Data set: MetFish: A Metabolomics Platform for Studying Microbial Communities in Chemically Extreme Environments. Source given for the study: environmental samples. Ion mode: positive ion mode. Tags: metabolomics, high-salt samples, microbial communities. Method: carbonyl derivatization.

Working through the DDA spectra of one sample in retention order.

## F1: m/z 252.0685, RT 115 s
57.0706 | 1; 59.0499 | 4 = C3H7O+; 89.9402 | 2; 90.9482 | 2; 98.9846 | 7; 107.9508 | 4; 115.9560 | 1; 116.9638 | 2; 125.9611 | 4; 130.9792 | 4 = C4H3O3S+; 133.9661 | 5; 148.9896 | 5; 151.9766 | 6; 152.0468 | 5; 161.9973 | 19; 163.9765 | 15; 171.1041 | 4; 175.9883 | 2; 176.9845 | 5; 186.0912 | 2; 208.9836 | 2; 222.0584 | 2; 235.0659 | 6; 236.0610 | 3; 237.0453 | 65; 238.0480 | 5; 250.0535 | 2; 252.0686 | 100 = C12H14NO3S+ precursor
Annotation: C12H14NO3S+; most likely C12H13NO3S as [M+H]+. No structure assigned. Likely class: Naphthalenes.
Possible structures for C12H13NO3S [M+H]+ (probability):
- Dansyl acid, CN(C)c1cccc2c(S(=O)(=O)O)cccc12 (0.50)
- 5-(dimethylamino)-2-naphthalenesulfonic acid, CN(C)c1cccc2cc(S(=O)(=O)O)ccc12 (0.04)
- something else (0.46)

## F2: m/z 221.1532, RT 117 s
57.0706 | 88 = C4H9+; 59.0499 | 8 = C3H7O+; 69.0706 | 15 = C5H9+; 81.0705 | 9 = C6H9+; 83.0861 | 30 = C6H11+; 90.9482 | 14; 95.0861 | 11 = C7H11+; 107.0859 | 27 = C8H11+; 109.0653 | 14 = C7H9O+; 109.1014 | 49 = C8H13+; 111.0807 | 84 = C7H11O+; 119.0856 | 17 = C9H11+; 121.0650 | 38 = C8H9O+; 121.1015 | 14 = C9H13+; 123.0807 | 16 = C8H11O+ (loss of C6H10O); 123.1170 | 11 = C9H15+ (loss of C5H6O2); 133.1013 | 21 = C10H13+ (loss of C4H8O2); 134.1093 | 9; 135.0805 | 14 = C9H11O+ (loss of C5H10O); 135.1169 | 13 = C10H15+ (loss of C4H6O2); 137.0600 | 12 = C8H9O2+ (loss of C6H12); 137.0961 | 78 = C9H13O+ (loss of C5H8O); 148.9890 | 9; 151.0757 | 9 = C9H11O2+ (loss of C5H10); 151.1117 | 13 = C10H15O+ (loss of C4H6O); 153.0909 | 43 = C9H13O2+ (loss of C5H8); 157.9659 | 12; 161.0960 | 32 = C11H13O+ (loss of C3H8O); 165.0910 | 51 = C10H13O2+ (loss of C4H8); 172.0753 | 20; 175.1481 | 52 = C13H19+ (loss of CH2O2); 175.9769 | 11; 185.0344 | 11; 193.1588 | 100 = C13H21O+ (loss of CO); 203.1434 | 12 = C14H19O+ (loss of H2O); 221.1533 | 33 = C14H21O2+ precursor
Annotation: Composition C14H21O2+; not identified further.

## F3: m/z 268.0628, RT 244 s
172.0762 | 2; 172.0990 | 8; 186.0913 | 27 = C12H12NO+ (loss of H2O3S); 187.0978 | 7; 187.1227 | 19; 188.1266 | 4; 195.1019 | 2; 202.0866 | 4; 203.0929 | 2; 237.0773 | 10; 238.0688 | 7; 250.0532 | 15 = C12H12NO3S+ (loss of H2O); 251.0608 | 100; 252.0638 | 7; 253.0400 | 11; 268.0642 | 13 = C12H14NO4S+ precursor
Annotation: C12H14NO4S+; most likely C12H13NO4S as [M+H]+. No structure assigned. Likely class: Naphthalenes.
Possible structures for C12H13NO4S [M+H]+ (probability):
- 6-(dimethylamino)-4-hydroxynaphthalene-2-sulfonic acid, CN(C)c1ccc2cc(S(=O)(=O)O)cc(O)c2c1 (0.17)
- 5-(dimethylamino)-1-hydroxynaphthalene-2-sulfonic acid, CN(C)c1cccc2c(O)c(S(=O)(=O)O)ccc12 (0.17)
- something else (0.66)

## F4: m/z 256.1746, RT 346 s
56.9656 | 3; 89.0602 | 100 = C4H9O2+ (piece *CCOCCO); 90.0632 | 3; 133.0860 | 59 = C6H13O3+ (piece *CCOCCOCCO); 151.0966 | 4; 177.1124 | 8 = C8H17O4+ (piece *CCOCCOCCOCCO); 195.1228 | 4; 239.1488 | 19 = C10H23O6+ (loss of NH3)
Annotation: [M+NH4]+ of C10H22O6: pentaethylene glycol, OCCOCCOCCOCCOCCO. Likely class: Organooxygen compounds.
Possible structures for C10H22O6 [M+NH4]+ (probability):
- pentaethylene glycol, OCCOCCOCCOCCOCCO (0.91)
- something else (0.09)

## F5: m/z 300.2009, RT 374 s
87.0446 | 2 = C4H7O2+; 89.0602 | 100 = C4H9O2+; 90.0636 | 2; 115.9578 | 2; 131.9299 | 3; 133.0860 | 53 = C6H13O3+; 134.0892 | 2; 177.1123 | 11; 195.1226 | 3; 239.1492 | 2; 283.1747 | 7 = C12H27O7+ (loss of NH3)
Annotation: Tentative: Hexaethylene glycol (C12H26O7, [M+NH4]+), OCCOCCOCCOCCOCCOCCO, or a close isomer. Class: Organic oxygen compounds / Organooxygen compounds.

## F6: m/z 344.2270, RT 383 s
87.0444 | 3; 89.0602 | 100 = C4H9O2+ (piece *CCOCCO); 90.0635 | 2; 133.0859 | 58 = C6H13O3+ (piece *CCOCCOCCO); 177.1118 | 11 = C8H17O4+ (piece *CCOCCOCCOCCO); 327.2012 | 3
Annotation: [M+NH4]+ of C14H30O8: heptaethylene glycol, OCCOCCOCCOCCOCCOCCOCCO. Likely class: Organooxygen compounds.
Possible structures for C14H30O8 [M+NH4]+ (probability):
- heptaethylene glycol, OCCOCCOCCOCCOCCOCCOCCO (0.96)
- something else (0.04)

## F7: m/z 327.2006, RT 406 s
73.0291 | 7 = C3H5O2+; 87.0446 | 3; 89.0602 | 100 = C4H9O2+ (piece *CCOCCO); 98.9846 | 20; 133.0859 | 39 = C6H13O3+ (piece *CCOCCOCCO); 177.1121 | 5 = C8H17O4+ (piece *CCOCCOCCOCCO)
Annotation: [M+H]+ of C14H30O8: heptaethylene glycol, OCCOCCOCCOCCOCCOCCOCCO. Likely class: Organooxygen compounds.
Possible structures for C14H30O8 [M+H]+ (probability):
- heptaethylene glycol, OCCOCCOCCOCCOCCOCCOCCO (0.99)
- something else (0.01)

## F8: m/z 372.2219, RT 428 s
73.0290 | 52 = C3H5O2+; 87.0444 | 4; 89.0602 | 100 = C4H9O2+; 90.0634 | 3; 91.0578 | 4; 111.0442 | 2; 129.0549 | 4 = C6H9O3+; 133.0860 | 55 = C6H13O3+; 134.0887 | 2; 177.1122 | 9 = C8H17O4+; 285.0094 | 2; 286.0090 | 3; 327.2011 | 3
Annotation: C15H34NO9+; most likely C15H30O9 as [M+NH4]+. No structure assigned. Likely class: Carboxylic acids and derivatives.
Possible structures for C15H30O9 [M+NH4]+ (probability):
- O=COCCOCCOCCOCCOCCOCCOCCO (in silico) (0.22)
- O=C(O)CCOCCOCCOCCOCCOCCOCCO (0.05)
- something else (0.73)

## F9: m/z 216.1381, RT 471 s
69.0706 | 3 = C5H9+; 89.0602 | 2; 97.0652 | 1; 109.1015 | 1; 111.0442 | 4; 111.1167 | 2; 123.0808 | 1; 127.1119 | 1; 128.9509 | 2; 139.0750 | 1; 155.0702 | 4; 157.0883 | 5; 172.1120 | 20 = C12H14N+ (loss of C2H4O); 173.0807 | 5; 173.0949 | 6 = C12H13O+ (loss of C2H5N); 175.0866 | 3; 186.1028 | 12; 188.0719 | 2; 188.1182 | 49; 189.1217 | 3; 198.1024 | 17; 198.1278 | 5 = C14H16N+ (loss of H2O); 199.1059 | 1; 201.1147 | 50; 202.1184 | 4; 216.1380 | 100 = C14H18NO+ precursor
Annotation: C14H18NO+; most likely C14H17NO as [M+H]+. No structure assigned.

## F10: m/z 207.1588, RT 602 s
55.0550 | 11 = C4H7+; 57.0706 | 23 = C4H9+ (piece *CCCC); 73.0653 | 3; 83.0860 | 7 = C6H11+; 89.0602 | 100 = C4H9O2+ (piece *CCOCCO); 101.0965 | 13 = C6H13O+ (piece *CCOCCCC); 107.0704 | 2; 133.0859 | 9 = C6H13O3+ (piece *CCOCCOCCO); 151.0964 | 6 = C6H15O4+ (piece *OCCOCCOCCO); 179.0166 | 2
Annotation: [M+H]+ of C10H22O4: Triethylene glycol monobutyl ether, CCCCOCCOCCOCCO. Likely class: Organooxygen compounds.
Possible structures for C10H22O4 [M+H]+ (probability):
- Triethylene glycol monobutyl ether, CCCCOCCOCCOCCO (0.91)
- something else (0.09)

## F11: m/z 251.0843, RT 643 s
89.0602 | 9; 133.0869 | 2; 170.0965 | 5 = C12H12N+ (loss of H3NO2S); 171.1042 | 8; 186.0918 | 2; 235.0663 | 5; 236.0612 | 70; 237.0447 | 30; 237.0654 | 5; 251.0845 | 100 = C12H15N2O2S+ precursor
Annotation: Dansylamide, CN(C)c1cccc2c(S(N)(=O)=O)cccc12 or a close isomer (C12H14N2O2S, [M+H]+). Likely class: Naphthalenes.
Possible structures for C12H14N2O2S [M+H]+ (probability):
- Dansylamide, CN(C)c1cccc2c(S(N)(=O)=O)cccc12 (0.37)
- something else (0.63)

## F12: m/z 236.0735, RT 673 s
132.0809 | 2 = C9H10N+; 144.0806 | 1; 145.0884 | 4; 156.0804 | 3 = C11H10N+ (loss of CH4O2S); 157.0759 | 30; 157.0886 | 9; 160.0756 | 4 = C10H10NO+ (loss of C2H4OS); 170.0964 | 3 = C12H12N+ (loss of H2O2S); 171.0913 | 10; 171.1042 | 51; 172.0762 | 6 = C11H10NO+ (loss of CH4OS); 172.0974 | 9; 174.0134 | 4; 174.0912 | 8; 175.0990 | 2; 186.0912 | 3 = C12H12NO+ (loss of H2OS); 187.0977 | 1; 188.0708 | 1; 190.0077 | 2; 203.0399 | 1; 203.0940 | 18; 218.0629 | 5 = C12H12NOS+ (loss of H2O); 221.0504 | 53; 222.0540 | 3; 236.0763 | 100 = C12H14NO2S+ precursor
Annotation: Composition C12H14NO2S+; not identified further. Likely class: Naphthalenes. Possibly formed in the source.

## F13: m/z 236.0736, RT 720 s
132.0805 | 2; 156.0806 | 2; 157.0757 | 5; 157.0885 | 7; 160.0755 | 3 = C10H10NO+ (loss of C2H4OS); 170.0965 | 2 = C12H12N+ (loss of H2O2S); 171.1042 | 46; 172.0756 | 6 = C11H10NO+ (loss of CH4OS); 172.1102 | 2; 174.0134 | 5; 174.0912 | 8; 175.0985 | 2; 186.0916 | 2 = C12H12NO+ (loss of H2OS); 187.0981 | 2; 203.0406 | 2; 203.0940 | 14; 218.0633 | 5 = C12H12NOS+ (loss of H2O); 221.0504 | 52; 222.0536 | 3; 236.0743 | 100 = C12H14NO2S+ precursor
Annotation: Composition C12H14NO2S+; not identified further. Likely class: Naphthalenes. Possibly formed in the source.

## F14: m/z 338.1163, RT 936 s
132.0810 | 4 = C9H10N+; 156.0805 | 2; 160.0757 | 11 = C10H10NO+; 170.0963 | 14 = C12H12N+; 171.1042 | 100; 172.1078 | 7; 174.0913 | 26; 175.0991 | 5; 188.0706 | 2; 203.0940 | 41; 204.0971 | 3; 221.0501 | 8; 234.0587 | 2; 236.0739 | 84; 237.0769 | 8; 259.1322 | 2; 323.0929 | 4; 338.1167 | 19 = C15H20N3O4S+ precursor
Annotation: C15H20N3O4S+; most likely C15H19N3O4S as [M+H]+. No structure assigned. Likely class: Naphthalenes.
Possible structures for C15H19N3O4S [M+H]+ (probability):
- DansylAla, CN(C)c1cccc2c(S(=O)(=O)NCC(N)C(=O)O)cccc12 (0.15)
- CCOC(=O)NNS(=O)(=O)c1cccc2c(N(C)C)cccc12 (in silico) (0.13)
- CC(NNS(=O)(=O)c1cccc2c(N(C)C)cccc12)C(=O)O (0.03)
- something else (0.69)

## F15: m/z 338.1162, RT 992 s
132.0808 | 4 = C9H10N+; 160.0756 | 9 = C10H10NO+; 170.0963 | 13 = C12H12N+; 171.1041 | 100; 172.1076 | 7; 174.0912 | 24; 175.0984 | 5 = C8H15O4+; 188.0701 | 3; 203.0940 | 42; 204.0975 | 3; 221.0506 | 9; 234.0578 | 3; 236.0737 | 84; 237.0771 | 7; 323.0931 | 3; 338.1166 | 17 = C15H20N3O4S+ precursor
Annotation: C15H20N3O4S+; most likely C15H19N3O4S as [M+H]+. No structure assigned. Likely class: Naphthalenes.
Possible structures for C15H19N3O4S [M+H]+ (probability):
- DansylAla, CN(C)c1cccc2c(S(=O)(=O)NCC(N)C(=O)O)cccc12 (0.15)
- CCOC(=O)NNS(=O)(=O)c1cccc2c(N(C)C)cccc12 (in silico) (0.13)
- CC(NNS(=O)(=O)c1cccc2c(N(C)C)cccc12)C(=O)O (0.03)
- something else (0.69)

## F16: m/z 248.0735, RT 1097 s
168.0804 | 1; 169.0885 | 10; 170.0929 | 1; 171.1042 | 7; 174.0915 | 1; 184.0752 | 2 = C12H10NO+ (loss of CH4OS); 184.1121 | 2 = C13H14N+ (loss of O2S); 185.0833 | 1; 188.0693 | 1; 198.0919 | 1; 199.0995 | 7; 200.1059 | 2 = C13H14NO+ (loss of OS); 202.0685 | 2 = C12H12NS+ (loss of CH2O2); 203.0939 | 2; 204.1012 | 1; 205.0555 | 20; 206.0587 | 1; 215.0399 | 2; 217.0960 | 2; 218.1173 | 1; 230.0643 | 2 = C13H12NOS+ (loss of H2O); 233.0504 | 17; 234.0535 | 1; 236.0739 | 3; 248.0739 | 100 = C13H14NO2S+ precursor
Annotation: C13H14NO2S+; most likely C13H13NO2S as [M+H]+. No structure assigned.

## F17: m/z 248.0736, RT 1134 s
168.0806 | 2 = C12H10N+ (loss of CH4O2S); 169.0885 | 23; 170.0922 | 2; 171.1041 | 1; 184.0757 | 5 = C12H10NO+ (loss of CH4OS); 184.1119 | 3 = C13H14N+ (loss of O2S); 185.0833 | 3; 186.0545 | 2; 198.0911 | 2 = C13H12NO+ (loss of H2OS); 199.0991 | 11; 200.0706 | 1; 200.1065 | 5 = C13H14NO+ (loss of OS); 202.0685 | 4 = C12H12NS+ (loss of CH2O2); 205.0555 | 40; 206.0588 | 3; 215.0400 | 3; 216.0467 | 1; 230.0635 | 1; 233.0503 | 25; 234.0537 | 2; 248.0738 | 100 = C13H14NO2S+ precursor
Annotation: C13H14NO2S+; most likely C13H13NO2S as [M+H]+. No structure assigned.

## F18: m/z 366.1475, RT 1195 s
160.0753 | 3; 170.0963 | 40 = C12H12N+; 171.1041 | 30; 172.1076 | 2; 174.0912 | 20; 185.1069 | 6 = C12H13N2+; 186.0915 | 4; 202.0867 | 3; 203.0937 | 9; 218.0635 | 5 = C12H12NOS+; 221.0506 | 5; 234.0580 | 10 = C12H12NO2S+; 236.0738 | 100; 237.0768 | 7; 292.1117 | 2
Annotation: C17H24N3O4S+; most likely C17H23N3O4S as [M+H]+. No structure assigned. Likely class: Naphthalenes.
